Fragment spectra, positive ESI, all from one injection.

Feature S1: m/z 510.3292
>15%: 213.1236 [C10H17N2O3+], 296.1973 [C15H26N3O3+]
<15%: 199.1442 [C10H19N2O2+], 197.1286 [C10H17N2O2+], 116.0708 [C5H10NO2+], 214.1271, 171.1493 [C9H19N2O+], 129.1024, 136.0758 [C8H10NO+], 169.1338 [C9H17N2O+], 120.0810, 395.2661 [C20H35N4O4+ loss of C5H9NO2], 312.1916, 367.2706, 132.0656, 110.0714, 475.1711
-> C25H44N5O6+; most likely C25H43N5O6 as [M+H]+. No structure assigned. Class: Polypeptides. (p = 1.00). Observed at 2.6 min.
Structure candidates for C25H43N5O6 [M+H]+, most likely first: CC(C)C(N)C(=O)NC(C(=O)NC(C(=O)N1CCCC1C(=O)N1CCCC1C(=O)O)C(C)C)C(C)C, p=0.49; CC(C)C(N)C(=O)NC(C(=O)N1CCCC1C(=O)NC(C(=O)N1CCCC1C(=O)O)C(C)C)C(C)C, p=0.03; none of these, p=0.48

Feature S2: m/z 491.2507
>15%: 227.1029 [C10H15N2O4+], 263.1393 [C14H19N2O3+], 199.1078 [C9H15N2O3+], 326.1714 [C15H24N3O5+ loss of C9H11NO2]
<15%: 166.0865 [C9H12NO2+], 265.1549 [C14H21N2O3+], 201.1235 [C9H17N2O3+], 229.1185 [C10H17N2O4+], 228.1064, 407.1607, 491.2510 [precursor], 264.1428, 120.0809
-> C24H35N4O7+; most likely C24H34N4O7 as [M+H]+. No structure assigned. (p = 0.98). Observed at 2.6 min.
Structure candidates for C24H34N4O7 [M+H]+, most likely first: CC(C)C(NC(=O)C(CCC(=O)O)NC(=O)C1CCCN1)C(=O)NC(Cc1ccccc1)C(=O)O (in silico), p=0.13; none of these, p=0.87

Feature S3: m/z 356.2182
>15%: 356.2183 [precursor], 338.2079 [C17H28N3O4+ loss of H2O], 243.1342 [C11H19N2O4+ loss of C6H11NO], 309.1447, 152.0707 [C8H10NO2+], 225.1236 [C11H17N2O3+ loss of C6H13NO2], 182.1178 [C10H16NO2+ loss of C7H14N2O3], 310.1480, 129.1025, 310.2125 [C16H28N3O3+ loss of CH2O2], 164.1072 [C10H14NO+ loss of C7H16N2O4], 130.0863 [C6H12NO2+]
<15%: 120.0809, 140.0708 [C7H10NO2+], 197.1286 [C10H17N2O2+ loss of C7H13NO3], 116.0708 [C5H10NO2+], 147.1130 [C6H15N2O2+], 263.1395 [C14H19N2O3+ loss of C3H11NO2], 264.1431, 224.0918 [C11H14NO4+ loss of C6H16N2O], 292.2022 [C16H26N3O2+ loss of CH2O2 + H2O], 337.1751
-> Best ion formula, uncertain: C17H30N3O5+. (p = 0.89). Observed at 2.6 min.

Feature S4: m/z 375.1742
>15%: 200.1283 [C10H18NO3+ loss of C6H9NO5], 148.0606 [C5H10NO4+], 243.1342 [C11H19N2O4+ loss of C5H8O4], 215.1393 [C10H19N2O3+ loss of C6H8O5]
<15%: 228.1234 [C11H18NO4+ loss of C5H9NO4], 130.0500 [C5H8NO3+], 182.1178 [C10H16NO2+ loss of C6H11NO6], 102.0551 [C4H8NO2+], 244.1380, 315.1707, 216.1429, 197.1286 [C10H17N2O2+ loss of C6H10O6], 132.1020 [C6H14NO2+], 201.1317, 115.0391, 261.1451, 120.0809, 312.1599, 339.1717, 116.0707, 297.1602, 129.1024
-> C16H27N2O8+; most likely C16H26N2O8 as [M+H]+. No structure assigned. Class: Carboxylic acids and derivatives. (p = 0.97). Observed at 2.6 min.

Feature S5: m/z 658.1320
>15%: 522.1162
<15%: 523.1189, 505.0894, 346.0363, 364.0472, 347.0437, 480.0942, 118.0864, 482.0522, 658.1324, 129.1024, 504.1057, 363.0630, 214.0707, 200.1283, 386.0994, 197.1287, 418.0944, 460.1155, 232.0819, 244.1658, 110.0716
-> Unknown. Observed at 2.7 min.

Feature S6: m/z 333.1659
>15%: 132.1021 [C6H14NO2+], 202.0712 [C8H12NO5+ loss of C6H13NO2], 174.0763 [C7H12NO4+ loss of C7H13NO3], 183.0766 [C8H11N2O3+ loss of C6H14O4], 156.0657 [C7H10NO3+ loss of C7H15NO4], 184.0607 [C8H10NO4+ loss of C6H15NO3], 219.1343 [C9H19N2O4+ loss of C5H6O3], 173.1287 [C8H17N2O2+ loss of C6H8O5], 297.1449 [C14H21N2O5+ loss of 2 H2O]
<15%: 115.0391 [C5H7O3+], 269.1499 [C13H21N2O4+ loss of CH2O2 + H2O], 201.1236 [C9H17N2O3+ loss of C5H8O4], 155.1181 [C8H15N2O+ loss of C6H10O6], 315.1553 [C14H23N2O6+ loss of H2O], 166.0500 [C8H8NO3+ loss of C6H17NO4], 187.1160, 186.1126 [C9H16NO3+ loss of C5H9NO4], 133.1054, 140.0707, 203.0745, 251.1392, 270.1340
-> C14H25N2O7+; most likely C14H24N2O7 as [M+H]+. No structure assigned. Class: Carboxylic acids and derivatives. (p = 0.99). Observed at 2.7 min.

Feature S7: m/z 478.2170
>15%: 478.2190 [precursor], 432.2134 [C22H30N3O6+ loss of CH2O2], 285.1449 [C13H21N2O5+ loss of C10H11NO3], 364.1871 [C18H26N3O5+ loss of C5H6O3], 267.1342 [C13H19N2O4+], 331.1501 [C14H23N2O7+ loss of C9H9NO], 368.1269 [C21H20O6+•], 263.1393 [C14H19N2O3+], 414.1329, 295.1293 [C14H19N2O5+ loss of C9H13NO3], 414.2029 [C22H28N3O5+ loss of CH2O2 + H2O]
<15%: 396.1221, 129.1023, 120.0809, 433.2167, 346.1760 [C18H24N3O4+ loss of C5H8O4], 110.0714 [C5H8N3+], 388.2234 [C21H30N3O4+ loss of C2H2O4], 460.2090 [C23H30N3O7+ loss of H2O], 313.1396 [C14H21N2O6+ loss of C9H11NO2], 286.0927 [C12H16NO7+ loss of C11H16N2O], 386.2076 [C21H28N3O4+ loss of C2H4O4]
-> C23H32N3O8+; most likely C23H31N3O8 as [M+H]+. No structure assigned. Class: Carboxylic acids and derivatives. (p = 0.91). Observed at 2.7 min.

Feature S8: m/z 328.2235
>15%: 183.1494 [C10H19N2O+ loss of C6H11NO3], 158.0966 [C11H12N+ loss of C5H18N2O4], 229.1550 [C11H21N2O3+ loss of C5H9NO], 211.1443 [C11H19N2O2+ loss of C5H11NO2], 171.0766 [C7H11N2O3+ loss of C9H19NO], 212.0919 [C10H14NO4+ loss of C6H16N2], 311.1606, 231.1706 [C11H23N2O3+ loss of C5H7NO], 328.2235 [precursor], 184.0970 [C9H14NO3+ loss of C7H16N2O], 169.1337 [C9H17N2O+ loss of C7H13NO3], 185.1075
<15%: 197.1286 [C10H17N2O2+ loss of C6H13NO2], 311.1396, 300.0868, 116.0707 [C5H10NO2+], 125.0711 [C6H9N2O+], 215.1394 [C10H19N2O3+ loss of C6H11NO], 310.0712, 196.0759, 184.1528, 159.1000
-> C16H30N3O4+; most likely C16H29N3O4 as [M+H]+. No structure assigned. (p = 0.91). Observed at 2.7 min.
Structure candidates for C16H29N3O4 [M+H]+, most likely first: Diprotin B, CC(C)CC(NC(=O)C1CCCN1C(=O)C(N)C(C)C)C(=O)O, p=0.19; CCC(C)C(NC(=O)C1CCCN1C(=O)C(N)C(C)C)C(=O)O, p=0.09; none of these, p=0.72

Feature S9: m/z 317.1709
>15%: 132.1020 [C6H14NO2+ loss of C8H11NO4], 186.0763 [C8H12NO4+ loss of C6H13NO2], 158.0814 [C7H12NO3+ loss of C7H13NO3], 140.0707 [C7H10NO2+ loss of C7H15NO4], 228.1234 [C11H18NO4+ loss of C3H7NO2], 182.1178 [C10H16NO2+ loss of C4H9NO4], 301.1550, 159.0918 [C10H11N2+ loss of C4H14O6], 252.1234 [C13H18NO4+ loss of CH7NO2], 168.0657 [C8H10NO3+ loss of C6H15NO3]
<15%: 139.0391 [C7H7O3+ loss of C7H18N2O3], 115.0391 [C5H7O3+], 253.1269, 200.1283 [C10H18NO3+ loss of C4H7NO3], 167.0341 [C8H7O4+ loss of C6H18N2O2], 253.1549 [C13H21N2O3+ loss of CH2O2 + H2O], 144.0809 [C10H10N+ loss of C4H15NO6], 203.1392 [C9H19N2O3+ loss of C5H6O3], 133.1053, 114.0551 [C5H8NO2+], 299.1608 [C14H23N2O5+ loss of H2O], 187.0797
-> C14H25N2O6+; most likely C14H24N2O6 as [M+H]+. No structure assigned. Class: Carboxylic acids and derivatives. (p = 0.98). Observed at 2.7 min.

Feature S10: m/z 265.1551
>15%: 120.0809, 166.0865 [C9H12NO2+ loss of C5H9NO], 202.0864 [C12H12NO2+ loss of C2H9NO]
<15%: 220.0971 [C12H14NO3+ loss of C2H7N], 248.0920, 101.0235 [C4H5O3+ loss of C10H16N2], 230.0815, 265.1551 [precursor], 131.0492, 149.0599
-> C14H21N2O3+; most likely C14H20N2O3 as [M+H]+. No structure assigned. Class: Carboxylic acids and derivatives. (p = 0.98). Observed at 2.7 min.
Structure candidates for C14H20N2O3 [M+H]+, most likely first: Valylphenylalanine, CC(C)C(N)C(=O)NC(Cc1ccccc1)C(=O)O, p=0.14; 2-(5-aminopentanoylamino)-3-phenylpropanoic acid, NCCCCC(=O)NC(Cc1ccccc1)C(=O)O, p=0.04; none of these, p=0.82

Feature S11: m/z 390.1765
>15%: 208.1334 [C12H18NO2+ loss of C5H10O7], 252.1233 [C13H18NO4+ loss of C4H10O5], 326.1602 [C16H24NO6+ loss of CH2O2 + H2O], 288.1082 [C12H18NO7+ loss of C5H10O2], 270.0975 [C12H16NO6+ loss of C5H12O3], 328.1759 [C16H26NO6+ loss of CH2O3], 139.0391 [C7H7O3+], 234.1128, 132.1021 [C6H14NO2+], 186.0763 [C8H12NO4+], 206.1178 [C12H16NO2+ loss of C5H12O7], 213.0761 [C10H13O5+ loss of C7H15NO4], 280.1545 [C15H22NO4+ loss of C2H6O5], 308.1496 [C16H22NO5+ loss of CH6O4], 372.1661 [C17H26NO8+ loss of H2O], 140.0707 [C7H10NO2+], 259.0818 [C11H15O7+ loss of C6H13NO2], 169.0862 [C9H13O3+], 280.1184 [C14H18NO5+ loss of C3H10O4], 298.1288 [C14H20NO6+ loss of C3H8O3], 167.0341 [C8H7O4+]
<15%: 254.1390 [C13H20NO4+ loss of C4H8O5]
-> Composition C17H28NO9+; not identified further. Class: Carboxylic acids and derivatives. (p = 0.99). Observed at 2.7 min.

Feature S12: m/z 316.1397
>15%: 252.1234 [C13H18NO4+ loss of CH2O2 + H2O], 132.1020 [C6H14NO2+ loss of C8H8O5], 139.0391 [C7H7O3+ loss of C7H15NO4], 228.1234 [C11H18NO4+ loss of C3H4O3], 167.0341 [C8H7O4+ loss of C6H15NO3], 182.1178 [C10H16NO2+ loss of C4H6O5], 186.0763 [C8H12NO4+ loss of C6H10O3], 140.0707 [C7H10NO2+ loss of C7H12O5], 234.1128 [C13H16NO3+ loss of CH6O4]
<15%: 280.1184 [C14H18NO5+ loss of 2 H2O], 157.0499 [C7H9O4+ loss of C7H13NO3], 270.1347 [C13H20NO5+ loss of CH2O2], 253.1268, 114.0551 [C5H8NO2+], 166.0501 [C8H8NO3+ loss of C6H14O4], 208.1334 [C12H18NO2+ loss of C2H4O5], 111.0442 [C6H7O2+], 158.0814 [C7H12NO3+ loss of C7H10O4], 206.1179 [C12H16NO2+ loss of C2H6O5], 184.0606 [C8H10NO4+ loss of C6H12O3], 298.1290 [C14H20NO6+ loss of H2O], 168.0657 [C8H10NO3+ loss of C6H12O4]
-> C14H22NO7+; most likely C14H21NO7 as [M+H]+. No structure assigned. Class: Carboxylic acids and derivatives. (p = 0.97). Observed at 2.7 min.

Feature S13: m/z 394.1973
>15%: 281.1136 [C13H17N2O5+ loss of C6H11NO], 120.0809, 229.1186 [C10H17N2O4+ loss of C9H11NO2], 166.0865 [C9H12NO2+], 235.1079 [C12H15N2O3+ loss of C7H13NO3], 201.1235 [C9H17N2O3+ loss of C10H11NO3], 136.0758 [C8H10NO+], 133.0609 [C4H9N2O3+], 183.1131 [C9H15N2O2+]
<15%: 309.1813 [C16H25N2O4+ loss of C3H3NO2], 273.1814 [C13H25N2O4+ loss of C6H3NO2], 216.1026 [C13H14NO2+ loss of C6H14N2O4], 137.0792, 128.1071 [C7H14NO+], 297.1218 [C14H19NO6+•], 231.1708 [C11H23N2O3+ loss of C8H5NO3], 263.1027 [C13H15N2O4+ loss of C6H13NO2], 302.1027 [C16H16NO5+ loss of C3H12N2O], 282.1169, 211.1078 [C10H15N2O3+ loss of C9H13NO3], 234.1131 [C13H16NO3+ loss of C6H12N2O3], 212.1120
-> C19H28N3O6+; most likely C19H27N3O6 as [M+H]+. No structure assigned. (p = 0.95). Observed at 2.8 min.

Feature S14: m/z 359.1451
>15%: 217.1339 [C13H17N2O+ loss of C2H6O7], 212.0919 [C10H14NO4+ loss of C5H9NO4], 245.1288 [C14H17N2O2+ loss of CH6O6], 120.0657, 116.0707 [C5H10NO2+]
<15%: 201.1235 [C9H17N2O3+ loss of C6H6O5], 263.1393 [C14H19N2O3+ loss of CH4O5], 168.1021 [C9H14NO2+ loss of C6H9NO6], 166.0865 [C9H12NO2+ loss of C6H11NO6], 213.1599 [C11H21N2O2+ loss of C4H2O6], 132.1021 [C6H14NO2+], 120.0809, 312.1641, 152.0708 [C8H10NO2+], 114.0914 [C6H12NO+], 200.0919 [C9H14NO4+ loss of C6H9NO4], 118.0863 [C5H12NO2+], 194.0813 [C10H12NO3+ loss of C5H11NO5], 102.0550 [C4H8NO2+], 313.1396 [C14H21N2O6+ loss of CH2O2], 183.1131 [C9H15N2O2+ loss of C6H8O6], 154.0864 [C8H12NO2+]
-> Best ion formula, uncertain: C15H23N2O8+. (p = 0.51). Observed at 2.8 min.

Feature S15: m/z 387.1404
>15%: 212.0920 [C10H14NO4+ loss of C6H9NO5], 148.0606 [C5H10NO4+], 102.0551 [C4H8NO2+]
<15%: 150.0916 [C9H12NO+], 166.0865 [C9H12NO2+], 194.0814 [C10H12NO3+ loss of C6H11NO6], 168.1021 [C9H14NO2+], 130.0501 [C5H8NO3+], 341.1346 [C15H21N2O7+ loss of CH2O2], 213.0953, 132.1020 [C6H14NO2+], 256.0818 [C11H14NO6+ loss of C5H9NO3], 180.0657, 279.1342, 228.0870, 369.1293, 341.1695, 211.1080
-> C16H23N2O9+; most likely C16H22N2O9 as [M+H]+. No structure assigned. Class: Carboxylic acids and derivatives. (p = 0.97). Observed at 2.8 min.

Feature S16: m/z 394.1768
>15%: 158.0966 [C11H12N+], 136.0758 [C8H10NO+], 250.1077 [C13H16NO4+ loss of C9H8N2], 186.1126 [C9H16NO3+], 182.0813 [C9H12NO3+], 235.1444 [C13H19N2O2+ loss of C9H5NO2], 185.1075 [C12H13N2+], 120.0809, 313.1035
<15%: 166.0865 [C9H12NO2+], 185.1650, 170.0966 [C12H12N+], 377.1505 [C22H21N2O4+ loss of NH3], 201.1236 [C9H17N2O3+ loss of C13H7NO], 165.0548 [C9H9O3+], 183.1130 [C9H15N2O2+], 229.1186 [C10H17N2O4+ loss of C12H7N], 235.1082 [C12H15N2O3+ loss of C10H9NO], 184.0759 [C12H10NO+], 232.0972 [C13H14NO3+ loss of C9H10N2O], 196.0759 [C13H10NO+ loss of C9H14N2O3], 313.1191 [C17H17N2O4+ loss of C5H7N]
-> C22H24N3O4+; most likely C22H23N3O4 as [M+H]+. No structure assigned. (p = 0.94). Observed at 2.8 min.

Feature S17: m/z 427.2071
>15%: 114.0915 [C6H12NO+], 343.1656 [C19H23N2O4+ loss of CH8O4], 307.1656 [C16H23N2O4+ loss of C4H8O4], 317.0586, 265.1550 [C14H21N2O3+ loss of C6H10O5], 345.0537, 391.1868 [C20H27N2O6+ loss of 2 H2O], 120.0809, 261.1601 [C15H21N2O2+ loss of C5H10O6], 263.1393 [C14H19N2O3+ loss of C6H12O5], 212.0919 [C10H14NO4+], 166.0864 [C9H12NO2+], 373.1763 [C20H25N2O5+ loss of 3 H2O]
<15%: 208.0971 [C11H14NO3+], 196.0970 [C10H14NO3+], 344.1690, 311.1604 [C15H23N2O5+ loss of C5H8O3], 244.0971, 308.1692, 264.1429, 289.1549 [C16H21N2O3+ loss of C4H10O5], 116.0707 [C5H10NO2+]
-> C20H31N2O8+; most likely C20H30N2O8 as [M+H]+. No structure assigned. (p = 0.91). Observed at 2.8 min.

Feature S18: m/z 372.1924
>15%: 201.1388 [C13H17N2+ loss of C7H9NO4], 257.1288 [C15H17N2O2+ loss of C5H9NO2], 229.1339 [C14H17N2O+ loss of C6H9NO3], 275.1393 [C15H19N2O3+ loss of C5H7NO], 132.0809 [C9H10N+], 128.0708 [C6H10NO2+], 327.1133
<15%: 328.1167, 252.1234 [C13H18NO4+ loss of C7H8N2], 208.1336 [C12H18NO2+ loss of C8H8N2O2], 372.1920 [precursor], 309.1446, 120.0810, 242.0664, 132.1020 [C6H14NO2+], 202.1425, 198.1128 [C10H16NO3+ loss of C10H10N2O], 103.0390 [C4H7O3+], 327.1551, 184.0605 [C8H10NO4+ loss of C12H16N2], 177.1025 [C10H13N2O+ loss of C10H13NO3], 116.0708 [C5H10NO2+]
-> C20H26N3O4+; most likely C20H25N3O4 as [M+H]+. No structure assigned. Class: Carboxylic acids and derivatives. (p = 0.90). Observed at 2.9 min.

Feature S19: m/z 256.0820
>15%: 210.0763 [C10H12NO4+ loss of CH2O2], 256.0819 [precursor]
<15%: 166.0865 [C9H12NO2+ loss of C2H2O4], 191.9717, 211.0797, 212.0919 [C10H14NO4+ loss of CO2], 114.0551 [C5H8NO2+ loss of C6H6O4], 116.0707, 137.0962, 238.1078
-> C11H14NO6+; most likely C11H13NO6 as [M+H]+. No structure assigned. (p = 0.96). Observed at 2.9 min.

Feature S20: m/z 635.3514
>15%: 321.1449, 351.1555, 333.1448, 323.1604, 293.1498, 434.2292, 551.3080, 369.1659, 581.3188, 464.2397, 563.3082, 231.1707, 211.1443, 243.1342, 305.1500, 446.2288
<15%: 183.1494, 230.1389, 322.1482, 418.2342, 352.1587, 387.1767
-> Unknown. Observed at 2.9 min.

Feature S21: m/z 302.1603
>15%: 182.1178 [C10H16NO2+ loss of C4H8O4], 302.1602 [precursor], 114.0551 [C5H8NO2+ loss of C9H16O4]
<15%: 103.0391 [C4H7O3+ loss of C10H17NO3], 228.1233 [C11H18NO4+ loss of C3H6O2], 239.1393, 189.0760 [C8H13O5+ loss of C6H11NO], 171.0654 [C8H11O4+ loss of C6H13NO2], 210.1126 [C11H16NO3+ loss of C3H8O3], 200.1282 [C10H18NO3+ loss of C4H6O3], 188.1282 [C9H18NO3+ loss of C5H6O3], 143.0704 [C7H11O3+ loss of C7H13NO3], 132.1020 [C6H14NO2+ loss of C8H10O4], 183.1210, 284.1496, 115.0391, 283.0981, 256.1548
-> Composition C14H24NO6+; not identified further. (p = 0.99). Observed at 2.9 min.

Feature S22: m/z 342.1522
>15%: 342.1526 [precursor], 228.1209 [C9H19NNaO4+ loss of C5H6O3], 183.1493, 229.0685 [C8H14NaO6+ loss of C6H11NO]
<15%: 132.1020 [C6H14NO2+], 279.1341, 183.1129, 211.0714, 211.1443, 116.0707 [C5H10NO2+], 212.0918 [C10H14NO4+ loss of C4H11NaO3], 118.0863 [C5H12NO2+], 197.1286, 245.1861, 211.1077, 140.0707 [C7H10NO2+], 295.1286, 325.1396, 229.1240, 226.1080 [C11H16NO4+ loss of C3H9NaO3], 152.0709, 229.1547
-> C14H25NNaO7+; most likely C14H25NO7 as [M+Na]+. No structure assigned. Class: Carboxylic acids and derivatives. This ion alone may not settle the call. (p = 0.93). Observed at 2.9 min.

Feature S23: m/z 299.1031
>15%: 281.0923 [C16H13N2O3+ loss of H2O], 299.1029 [precursor], 271.1080 [C15H15N2O3+ loss of CO]
<15%: 282.0958, 263.0818 [C16H11N2O2+ loss of 2 H2O], 253.0974 [C15H13N2O2+ loss of CH2O2]
-> C16H15N2O4+; most likely C16H14N2O4 as [M+H]+. No structure assigned. (p = 0.95). Observed at 2.9 min.
Structure candidates for C16H14N2O4 [M+H]+, most likely first: O=C(O)CCCc1nc(C(=O)O)cc2c1[nH]c1ccccc12 (in silico), p=0.17; none of these, p=0.83

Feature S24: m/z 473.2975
>15%: 243.1342 [C11H19N2O4+], 231.1706 [C11H23N2O3+], 215.1393 [C10H19N2O3+]
<15%: 158.0967 [C11H12N+], 228.1234 [C11H18NO4+], 244.1380, 212.0919 [C10H14NO4+], 356.2184 [C17H30N3O5+ loss of C5H11NO2], 118.0863 [C5H12NO2+], 185.1075 [C12H13N2+], 473.2972 [precursor], 244.0819 [C10H14NO6+], 298.1917, 232.1742, 197.1286, 225.1235, 185.1649, 129.1023, 102.0550, 214.1075, 342.2025, 148.0605
-> C22H41N4O7+; most likely C22H40N4O7 as [M+H]+. No structure assigned. (p = 0.99). Observed at 2.9 min.

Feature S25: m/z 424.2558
>15%: 247.1556 [C13H19N4O+ loss of C7H15NO4], 270.0975, 288.1079, 275.1505 [C14H19N4O2+ loss of C6H15NO3], 269.1610 [C12H21N4O3+ loss of C8H13NO2], 219.1607 [C12H19N4+], 168.0657 [C8H10NO3+], 120.0809, 293.1615 [C14H21N4O3+ loss of C6H13NO2], 110.0714 [C5H8N3+], 406.2452 [C20H32N5O4+ loss of H2O], 186.0762 [C8H12NO4+], 150.0551 [C8H8NO2+]
<15%: 234.1239 [C12H16N3O2+ loss of C8H18N2O3], 242.1024 [C11H16NO5+ loss of C9H18N4], 251.1505 [C12H19N4O2+ loss of C8H15NO3], 406.1504, 304.1184, 224.0920 [C11H14NO4+], 265.1662 [C13H21N4O2+ loss of C7H13NO3], 286.1076, 388.1397
-> C20H34N5O5+; most likely C20H33N5O5 as [M+H]+. No structure assigned. (p = 0.95). Observed at 3.0 min.

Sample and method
Source: Streptomyces sp. BK438
Acquired on: Q Exactive
Preparation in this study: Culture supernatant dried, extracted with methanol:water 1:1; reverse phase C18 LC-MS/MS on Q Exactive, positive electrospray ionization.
Material: culture supernatant
Medium: R2A
Method: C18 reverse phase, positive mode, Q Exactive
Extract: methanol-water (1:1)
Strain: Streptomyces sp. BK438
Title: Populus trees 153 microbial isolates
Keywords: Populus tree, Plant-microbiome
Repository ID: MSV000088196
